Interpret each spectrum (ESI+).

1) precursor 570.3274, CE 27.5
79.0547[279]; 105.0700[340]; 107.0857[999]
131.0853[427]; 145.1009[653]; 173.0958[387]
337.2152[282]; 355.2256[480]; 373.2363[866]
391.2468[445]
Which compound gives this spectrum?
C29H48NO10+; most likely C29H44O10 as [M+NH4]+. No structure assigned. Confidence 0.95.

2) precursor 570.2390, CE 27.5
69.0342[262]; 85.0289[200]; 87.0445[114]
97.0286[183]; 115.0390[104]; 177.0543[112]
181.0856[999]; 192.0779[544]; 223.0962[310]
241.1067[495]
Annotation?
C23H40NO15+; most likely C23H36O15 as [M+NH4]+. No structure assigned. Confidence 0.99.
Structure candidates for C23H36O15 [M+NH4]+, most likely first: COc1cc(C(O)C(CO)OC2OC(COC3OCC(O)(CO)C3O)C(O)C(O)C2O)cc(OC)c1OC (in silico) 0.07; COc1cc(C(O)C(O)COC2OC(COC3OCC(O)(CO)C3O)C(O)C(O)C2O)cc(OC)c1OC (in silico) 0.05; not listed 0.88

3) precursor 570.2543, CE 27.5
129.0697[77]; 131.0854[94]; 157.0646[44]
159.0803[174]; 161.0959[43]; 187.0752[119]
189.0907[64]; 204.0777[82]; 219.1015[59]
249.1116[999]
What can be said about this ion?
C27H40NO12+; most likely C27H36O12 as [M+NH4]+. No structure assigned. Class: Lignan glycosides. Confidence 1.00.
Structure candidates for C27H36O12 [M+NH4]+, most likely first: Lyoniside, COc1cc(C2c3c(cc(OC)c(O)c3OC)CC(CO)C2COC2OCC(O)C(O)C2O)cc(OC)c1O 0.23; COc1cc(C2c3c(cc(OC)c(O)c3OC)CC(COC3OCC(O)C(O)C3O)C2CO)cc(OC)c1O (in silico) 0.06; not listed 0.71

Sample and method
Organism listed for the study: Crataegus pinnatifida
Acquired on: Q Exactive
Data set: Reference metabolome of Crataegus pinnatifida, several tissues, redundant spectra removed
